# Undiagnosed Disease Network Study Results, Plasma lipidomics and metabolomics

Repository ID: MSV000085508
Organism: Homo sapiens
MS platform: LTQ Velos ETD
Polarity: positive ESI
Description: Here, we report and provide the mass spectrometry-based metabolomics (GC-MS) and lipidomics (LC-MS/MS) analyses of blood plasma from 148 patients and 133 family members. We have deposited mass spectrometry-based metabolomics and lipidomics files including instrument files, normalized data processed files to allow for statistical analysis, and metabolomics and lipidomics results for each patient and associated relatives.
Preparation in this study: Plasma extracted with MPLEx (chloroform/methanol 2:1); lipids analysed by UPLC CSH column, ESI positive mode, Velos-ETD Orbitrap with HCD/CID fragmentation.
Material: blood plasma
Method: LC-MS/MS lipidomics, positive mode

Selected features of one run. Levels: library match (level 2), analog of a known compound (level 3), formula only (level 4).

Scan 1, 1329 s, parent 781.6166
**++++ (>70%)** 598.553
**++ (10-30%)** 146.982 [C2H5NaO4P+] / 599.556 / 722.545 [C40H78NNaO6P+ (C3H9N lost)]
**+ (<10%)** 558.560 / 576.571 / 723.550
What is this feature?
Likely formula C43H87N2O6P ([M+Na]+, ion C43H87N2NaO6P+). Likely class: Sphingolipids. (p = 0.94)

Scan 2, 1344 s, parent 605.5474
**++++ (>70%)** 605.549 [C39H73O4+ precursor]
**+++ (30-70%)** 95.085 [C7H11+] / 109.101 [C8H13+]
**++ (10-30%)** 97.101 [C7H13+] / 111.116 [C8H15+] / 121.101 [C9H13+] / 123.117 [C9H15+] / 135.117 [C10H15+] / 149.132 [C11H17+] / 247.241 [C18H31+] / 265.252 [C18H33O+]
**+ (<10%)** 93.069 [C7H9+] / 137.132 [C10H17+] / 267.267 [C18H35O+]
Best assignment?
Likely formula C39H74O5 ([M+H-H2O]+, ion C39H73O4+). Likely class: Glycerolipids. (p = 0.95)

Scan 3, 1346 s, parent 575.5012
**++++ (>70%)** 575.502 [C37H67O4+ precursor]
**+++ (30-70%)** 95.085 [C7H11+] / 109.101 [C8H13+]
**++ (10-30%)** 123.117 [C9H15+] / 137.132 [C10H17+] / 239.237 [C16H31O+] / 263.237 [C18H31O+]
**+ (<10%)** 93.069 [C7H9+] / 97.101 [C7H13+] / 121.101 [C9H13+] / 133.101 [C10H13+] / 135.117 [C10H15+] / 245.226 [C18H29+] / 313.273 [C19H37O3+]
Best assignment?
The ion is C37H67O4+. (p = 0.99)

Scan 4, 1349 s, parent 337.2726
**++++ (>70%)** 337.273 [C21H37O3+ precursor]
**++ (10-30%)** 95.085 [C7H11+] / 109.101 [C8H13+] / 263.237 [C18H31O+ (C3H6O2 lost)]
**+ (<10%)** 97.101 [C7H13+] / 107.085 [C8H11+] / 121.101 [C9H13+] / 123.117 [C9H15+] / 133.101 [C10H13+] / 135.117 [C10H15+] / 137.132 [C10H17+] / 147.117 [C11H15+] / 161.132 [C12H17+] / 245.226 [C18H29+ (C3H8O3 lost)]
Which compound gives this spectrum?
The ion is C21H37O3+. (p = 1.00)

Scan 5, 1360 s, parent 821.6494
**++++ (>70%)** 638.584
**+++ (30-70%)** 639.587 / 762.577 [C43H82NNaO6P+ (C3H9N lost)]
**++ (10-30%)** 146.982 [C2H5NaO4P+] / 763.580
**+ (<10%)** 184.073 / 598.592 / 616.602 / 640.593 / 821.650 [C46H91N2NaO6P+ precursor]
Best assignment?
Likely formula C46H91N2O6P ([M+Na]+, ion C46H91N2NaO6P+). Likely class: Sphingolipids. (p = 0.99)

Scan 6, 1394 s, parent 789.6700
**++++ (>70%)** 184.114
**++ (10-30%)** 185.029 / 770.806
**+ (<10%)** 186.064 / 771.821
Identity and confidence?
Not annotated.

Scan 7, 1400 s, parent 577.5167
**++++ (>70%)** 577.518 [C37H69O4+ precursor]
**+++ (30-70%)** 95.085 [C7H11+]
**++ (10-30%)** 97.101 [C7H13+] / 109.101 [C8H13+] / 121.101 [C9H13+] / 123.117 [C9H15+] / 135.117 [C10H15+] / 239.237 [C16H31O+] / 265.252 [C18H33O+]
**+ (<10%)** 111.117 [C8H15+] / 137.132 [C10H17+] / 149.132 [C11H17+] / 151.148 [C11H19+] / 247.242 [C18H31+]
Annotation?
The ion is C37H69O4+. (p = 1.00)

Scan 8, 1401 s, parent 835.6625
**++++ (>70%)** 652.600
**+++ (30-70%)** 776.592 [C44H84NNaO6P+ (C3H9N lost)]
**++ (10-30%)** 146.982 [C2H5NaO4P+]
**+ (<10%)** 612.608 / 630.619 / 653.606 / 777.598 / 835.666 [C47H93N2NaO6P+ precursor]
Identity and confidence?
[M+Na]+ of SM 42:2;O2, C47H93N2O6P. (p = 0.94)

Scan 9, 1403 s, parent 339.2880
**++++ (>70%)** 339.289 [C21H39O3+ precursor]
**++ (10-30%)** 95.085 [C7H11+] / 135.117 [C10H15+]
**+ (<10%)** 93.069 [C7H9+] / 97.101 [C7H13+] / 107.085 [C8H11+] / 109.101 [C8H13+] / 111.116 [C8H15+] / 121.101 [C9H13+] / 123.117 [C9H15+] / 149.132 [C11H17+] / 163.148 [C12H19+] / 247.242 [C18H31+ (C3H8O3 lost)] / 265.252 [C18H33O+ (C3H6O2 lost)]
Identity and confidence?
The ion is C21H39O3+. (p = 1.00)

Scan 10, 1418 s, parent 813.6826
**++++ (>70%)** 184.073 [C5H15NO4P+]
**+++ (30-70%)** 753.774
**++ (10-30%)** 754.776 / 795.789
**+ (<10%)** 752.900
What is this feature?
Level 3: SM 42:2;O2 | C47H93N2O6P | [M+H]+.

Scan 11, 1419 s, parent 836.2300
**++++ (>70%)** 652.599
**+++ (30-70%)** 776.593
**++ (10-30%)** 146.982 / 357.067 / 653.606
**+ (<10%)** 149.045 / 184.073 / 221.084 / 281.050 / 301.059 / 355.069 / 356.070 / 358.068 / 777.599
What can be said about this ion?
Unknown.

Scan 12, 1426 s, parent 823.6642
**++++ (>70%)** 640.600
**+++ (30-70%)** 764.593 [C43H84NNaO6P+ (C3H9N lost)]
**++ (10-30%)** 146.982 [C2H5NaO4P+] / 641.604 / 765.596
**+ (<10%)** 600.608 / 618.618 / 823.667 [C46H93N2NaO6P+ precursor]
Which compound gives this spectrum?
Likely formula C46H93N2O6P ([M+Na]+, ion C46H93N2NaO6P+). Likely class: Sphingolipids. (p = 0.90)

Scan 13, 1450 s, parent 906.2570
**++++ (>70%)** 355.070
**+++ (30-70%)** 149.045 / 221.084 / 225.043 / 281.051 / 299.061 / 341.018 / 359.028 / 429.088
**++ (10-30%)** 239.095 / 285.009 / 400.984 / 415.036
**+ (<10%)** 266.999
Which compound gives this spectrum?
Unassigned.

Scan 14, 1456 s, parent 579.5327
**++++ (>70%)** 579.534 [C37H71O4+ precursor]
**+++ (30-70%)** 95.085 [C7H11+] / 109.101 [C8H13+]
**++ (10-30%)** 97.101 [C7H13+] / 123.117 [C9H15+] / 239.237 [C16H31O+]
**+ (<10%)** 111.117 [C8H15+] / 125.132 [C9H17+] / 137.132 [C10H17+] / 151.148 [C11H19+] / 165.164 [C12H21+] / 221.226 [C16H29+] / 249.257 [C18H33+] / 267.268 [C18H35O+]
Best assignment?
The ion is C37H71O4+. (p = 1.00)

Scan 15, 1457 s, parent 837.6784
**++++ (>70%)** 654.616
**+++ (30-70%)** 778.608 [C44H86NNaO6P+ (C3H9N lost)]
**++ (10-30%)** 146.982 [C2H5NaO4P+] / 655.620
**+ (<10%)** 614.624 / 632.635 / 779.613 / 837.682 [C47H95N2NaO6P+ precursor]
Identity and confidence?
Likely formula C47H95N2O6P ([M+Na]+, ion C47H95N2NaO6P+). (p = 0.99)

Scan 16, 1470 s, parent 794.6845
**++++ (>70%)** 264.268 [C18H34N+]
**++ (10-30%)** 252.269 [C17H34N+] / 282.279 [C18H36NO+]
**+ (<10%)** 265.272 / 368.388 / 614.623 / 616.639 [C42H82NO+] / 632.634
Best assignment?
Likely formula C48H93NO8 ([M+H-H2O]+, ion C48H92NO7+). (p = 0.99)

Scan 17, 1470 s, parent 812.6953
**++++ (>70%)** 184.073 / 264.268 [C18H34N+]
**++ (10-30%)** 282.279 [C18H36NO+]
**+ (<10%)** 109.100 / 125.000 / 185.076 / 225.240 / 252.268 [C17H34N+] / 368.389 / 632.632 [C42H82NO2+]
What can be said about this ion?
Head-group and chain ions give hexosylceramide: HexCer 18:1;O2/24:0, C48H93NO8, [M+H]+.

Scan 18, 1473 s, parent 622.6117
**++++ (>70%)** 264.268 [C18H34N+]
**+++ (30-70%)** 282.279 [C18H36NO+] / 622.610 [C40H80NO3+ precursor]
**++ (10-30%)** 236.238 [C16H30N+] / 252.270 / 300.290 [C18H38NO2+] / 604.602 [C40H78NO2+ (H2O lost)]
**+ (<10%)** 95.085 [C7H11+] / 97.064 [C6H9O+] / 184.074 / 290.983 / 330.169 / 549.522 [C36H69O3+ (C4H11N lost)]
Best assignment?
Fragments are those of a ceramide. Mass fits Cer 18:1;O2/22:0, C40H79NO3, as [M+H]+. Double-bond positions are not determined.

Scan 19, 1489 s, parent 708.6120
**++++ (>70%)** 411.346 [C25H47O4+] / 435.346 [C27H47O4+]
**+++ (30-70%)** 575.503 [C37H67O4+]
**++ (10-30%)** 95.085 [C7H11+] / 99.080 [C6H11O+] / 263.237 [C18H31O+] / 409.331 [C25H45O4+] / 412.350 / 436.350 / 576.506
**+ (<10%)** 109.101 [C8H13+] / 123.117 [C9H15+] / 239.237 [C16H31O+] / 463.378 [C29H51O4+]
What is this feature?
Lipid: TG 40:2 (C43H78O6, [M+NH4]+).

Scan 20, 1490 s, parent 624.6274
**++++ (>70%)** 606.617 [C40H80NO2+ (H2O lost)]
**+++ (30-70%)** 284.294 [C18H38NO+]
**++ (10-30%)** 266.284 [C18H36N+] / 340.357 [C22H46NO+]
**+ (<10%)** 256.263 [C16H34NO+] / 302.305 [C18H40NO2+] / 588.608 [C40H78NO+ (2 H2O lost)]
Best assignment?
Lipid Cer 40:0;O2 (C40H81NO3, [M+H]+), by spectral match. Sum composition; the individual chains are not resolved.
